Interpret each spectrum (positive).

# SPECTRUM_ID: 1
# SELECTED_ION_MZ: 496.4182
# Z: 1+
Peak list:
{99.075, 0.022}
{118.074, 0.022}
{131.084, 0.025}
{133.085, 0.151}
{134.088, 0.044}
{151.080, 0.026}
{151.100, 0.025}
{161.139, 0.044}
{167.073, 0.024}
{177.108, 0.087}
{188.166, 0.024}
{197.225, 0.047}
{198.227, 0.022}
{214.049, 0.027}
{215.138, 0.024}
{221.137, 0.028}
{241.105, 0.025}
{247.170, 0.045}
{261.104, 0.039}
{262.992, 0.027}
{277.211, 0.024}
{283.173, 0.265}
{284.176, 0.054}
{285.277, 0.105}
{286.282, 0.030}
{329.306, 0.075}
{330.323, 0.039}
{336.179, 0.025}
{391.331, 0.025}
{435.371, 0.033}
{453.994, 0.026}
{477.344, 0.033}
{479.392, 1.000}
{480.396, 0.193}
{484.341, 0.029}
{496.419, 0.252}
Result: C26H58NO7+; most likely C26H54O7 as [M+NH4]+. No structure assigned. Retention time: 442 s.
Candidates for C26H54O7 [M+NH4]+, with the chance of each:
3,6,9,12,15,18-Hexaoxadotriacontan-1-ol, CCCCCCCCCCCCCCOCCOCCOCCOCCOCCOCCO 52%
not listed 48%
Annotated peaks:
496.419 = precursor
479.392 = C26H55O7+ (loss of NH3)
283.173 = C12H27O7+
247.170 = C16H23O2+
197.225 = C14H29+

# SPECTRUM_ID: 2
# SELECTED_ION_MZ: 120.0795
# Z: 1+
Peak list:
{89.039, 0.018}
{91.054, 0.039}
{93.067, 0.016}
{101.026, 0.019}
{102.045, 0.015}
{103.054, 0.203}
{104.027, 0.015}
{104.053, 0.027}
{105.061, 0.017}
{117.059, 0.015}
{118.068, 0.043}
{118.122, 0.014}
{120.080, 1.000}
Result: Composition C8H10N+; not identified further. Retention time: 27 s.
Annotated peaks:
120.080 = precursor
103.054 = C8H7+ (loss of NH3)
91.054 = C7H7+ (loss of CH3N)
89.039 = C7H5+ (loss of CH5N)

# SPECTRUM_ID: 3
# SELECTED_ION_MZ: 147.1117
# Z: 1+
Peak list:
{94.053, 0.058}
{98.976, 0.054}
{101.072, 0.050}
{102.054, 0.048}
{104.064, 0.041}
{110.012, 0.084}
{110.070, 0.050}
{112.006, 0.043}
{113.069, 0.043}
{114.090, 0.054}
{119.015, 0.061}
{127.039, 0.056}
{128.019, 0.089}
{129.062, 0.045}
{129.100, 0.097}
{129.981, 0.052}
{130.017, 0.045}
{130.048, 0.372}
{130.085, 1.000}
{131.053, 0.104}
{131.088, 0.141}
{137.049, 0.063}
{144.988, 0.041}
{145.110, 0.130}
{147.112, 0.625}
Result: Composition C6H15N2O2+; not identified further. Retention time: 13 s.
Annotated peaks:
147.112 = precursor
130.085 = C6H12NO2+ (loss of NH3)
129.100 = C6H13N2O+ (loss of H2O)
113.069 = C5H9N2O+ (loss of CH6O)
102.054 = C4H8NO2+ (loss of C2H7N)
101.072 = C4H9N2O+ (loss of C2H6O)

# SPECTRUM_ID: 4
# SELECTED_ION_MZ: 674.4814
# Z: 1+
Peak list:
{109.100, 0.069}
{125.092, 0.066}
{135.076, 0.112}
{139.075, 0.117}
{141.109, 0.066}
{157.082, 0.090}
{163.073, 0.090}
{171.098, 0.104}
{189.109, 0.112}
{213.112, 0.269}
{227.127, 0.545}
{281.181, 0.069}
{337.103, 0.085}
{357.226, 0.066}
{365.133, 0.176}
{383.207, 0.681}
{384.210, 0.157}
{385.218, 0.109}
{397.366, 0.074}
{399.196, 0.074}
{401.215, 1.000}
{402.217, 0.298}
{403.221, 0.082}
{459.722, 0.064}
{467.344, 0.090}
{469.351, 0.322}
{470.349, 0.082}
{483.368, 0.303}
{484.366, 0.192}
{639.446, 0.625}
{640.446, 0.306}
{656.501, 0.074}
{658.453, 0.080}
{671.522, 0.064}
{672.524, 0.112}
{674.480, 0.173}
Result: Composition C36H68NO10+; not identified further. Retention time: 487 s.
Annotated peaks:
674.480 = precursor
658.453 = C35H64NO10+ (loss of CH4)
640.446 = C35H62NO9+ (loss of CH6O)
639.446 = C36H63O9+ (loss of H2O + NH3)
484.366 = C27H50NO6+
483.368 = C28H51O6+
470.349 = C26H48NO6+
469.351 = C27H49O6+
401.215 = C20H33O8+
397.366 = C25H49O3+
385.218 = C20H33O7+
357.226 = C19H33O6+
227.127 = C12H19O4+
213.112 = C11H17O4+
189.109 = C9H17O4+
163.073 = C10H11O2+
139.075 = C8H11O2+
109.100 = C8H13+

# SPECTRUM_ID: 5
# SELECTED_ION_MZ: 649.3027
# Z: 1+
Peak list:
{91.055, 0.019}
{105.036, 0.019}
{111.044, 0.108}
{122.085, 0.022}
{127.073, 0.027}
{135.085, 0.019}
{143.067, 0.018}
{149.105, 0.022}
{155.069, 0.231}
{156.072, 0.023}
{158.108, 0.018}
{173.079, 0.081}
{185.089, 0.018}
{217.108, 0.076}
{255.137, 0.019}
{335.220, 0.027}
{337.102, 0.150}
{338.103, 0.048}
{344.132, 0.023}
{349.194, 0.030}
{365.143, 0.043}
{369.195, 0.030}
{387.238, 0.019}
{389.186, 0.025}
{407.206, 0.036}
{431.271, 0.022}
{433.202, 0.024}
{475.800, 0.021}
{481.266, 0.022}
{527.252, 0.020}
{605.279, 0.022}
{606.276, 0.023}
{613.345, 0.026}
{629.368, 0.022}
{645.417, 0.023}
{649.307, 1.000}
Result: Composition C30H49O15+; not identified further. Another ion of the same compound would help confirm this. Retention time: 287 s.
Annotated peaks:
649.307 = precursor
605.279 = C28H45O14+ (loss of C2H4O)
481.266 = C22H41O11+
433.202 = C20H33O10+
407.206 = C22H31O7+
387.238 = C20H35O7+
365.143 = C15H25O10+
349.194 = C27H25+
335.220 = C20H31O4+
255.137 = C17H19O2+
217.108 = C10H17O5+
173.079 = C8H13O4+
155.069 = C8H11O3+
127.073 = C7H11O2+
111.044 = C6H7O2+
91.055 = C7H7+

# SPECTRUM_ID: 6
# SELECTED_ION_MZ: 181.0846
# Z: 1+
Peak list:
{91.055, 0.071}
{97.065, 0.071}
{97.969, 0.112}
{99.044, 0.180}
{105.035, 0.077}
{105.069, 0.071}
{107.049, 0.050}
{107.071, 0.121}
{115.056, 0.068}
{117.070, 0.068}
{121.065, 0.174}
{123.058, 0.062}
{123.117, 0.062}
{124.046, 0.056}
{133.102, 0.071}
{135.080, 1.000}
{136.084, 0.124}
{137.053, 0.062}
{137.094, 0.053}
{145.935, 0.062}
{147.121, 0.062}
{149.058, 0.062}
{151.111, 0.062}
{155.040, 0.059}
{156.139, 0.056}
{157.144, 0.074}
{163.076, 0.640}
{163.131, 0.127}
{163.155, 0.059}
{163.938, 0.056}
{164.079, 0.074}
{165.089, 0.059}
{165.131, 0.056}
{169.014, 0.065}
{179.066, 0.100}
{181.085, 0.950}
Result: Composition C10H13O3+; not identified further. Retention time: 225 s.
Annotated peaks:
181.085 = precursor
163.076 = C10H11O2+ (loss of H2O)
149.058 = C9H9O2+ (loss of CH4O)
137.094 = C9H13O+ (loss of CO2)
135.080 = C9H11O+ (loss of CH2O2)
121.065 = C8H9O+ (loss of C2H4O2)
117.070 = C9H9+ (loss of CH2O2 + H2O)
107.049 = C7H7O+ (loss of C3H6O2)
105.069 = C8H9+ (loss of C2H4O3)
99.044 = C5H7O2+ (loss of C5H6O)
97.065 = C6H9O+ (loss of C4H4O2)
91.055 = C7H7+ (loss of C3H6O3)

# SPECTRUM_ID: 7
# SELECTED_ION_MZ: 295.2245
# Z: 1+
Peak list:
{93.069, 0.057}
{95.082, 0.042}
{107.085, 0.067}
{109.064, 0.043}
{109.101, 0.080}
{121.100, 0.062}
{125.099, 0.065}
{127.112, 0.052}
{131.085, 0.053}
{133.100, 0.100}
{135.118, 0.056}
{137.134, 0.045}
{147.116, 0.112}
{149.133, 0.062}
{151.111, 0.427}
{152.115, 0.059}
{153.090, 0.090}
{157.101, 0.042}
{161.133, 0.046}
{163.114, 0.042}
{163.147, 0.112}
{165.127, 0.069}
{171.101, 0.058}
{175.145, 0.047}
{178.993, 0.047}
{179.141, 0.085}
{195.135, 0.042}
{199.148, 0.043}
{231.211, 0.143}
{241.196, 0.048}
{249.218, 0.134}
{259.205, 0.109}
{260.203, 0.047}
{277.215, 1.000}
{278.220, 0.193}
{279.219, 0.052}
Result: Composition C16H32NaO3+; not identified further. Retention time: 367 s.
Annotated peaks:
277.215 = C16H30NaO2+ (loss of H2O)
249.218 = C15H30NaO+ (loss of CH2O2)
195.135 = C10H20NaO2+
179.141 = C10H20NaO+
161.133 = C12H17+
151.111 = C10H15O+
149.133 = C11H17+
147.116 = C11H15+
133.100 = C10H13+
127.112 = C8H15O+
121.100 = C9H13+
109.101 = C8H13+
109.064 = C7H9O+
107.085 = C8H11+
93.069 = C7H9+

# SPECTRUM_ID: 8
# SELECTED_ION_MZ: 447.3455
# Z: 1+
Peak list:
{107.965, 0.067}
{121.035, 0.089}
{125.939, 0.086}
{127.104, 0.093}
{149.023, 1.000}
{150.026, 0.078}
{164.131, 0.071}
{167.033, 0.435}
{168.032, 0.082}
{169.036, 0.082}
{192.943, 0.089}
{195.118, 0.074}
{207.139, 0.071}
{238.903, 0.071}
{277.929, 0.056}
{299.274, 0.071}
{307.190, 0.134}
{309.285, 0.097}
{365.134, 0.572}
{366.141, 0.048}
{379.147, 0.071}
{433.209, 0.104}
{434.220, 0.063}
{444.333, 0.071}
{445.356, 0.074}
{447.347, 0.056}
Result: Composition C28H47O4+; not identified further. Retention time: 563 s.
Annotated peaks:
447.347 = precursor
307.190 = C18H27O4+
299.274 = C22H35+
207.139 = C13H19O2+
195.118 = C15H15+
167.033 = C8H7O4+
149.023 = C8H5O3+

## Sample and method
Sample origin: Homo sapiens
Acquired on: maXis
Material: skin swab
Study: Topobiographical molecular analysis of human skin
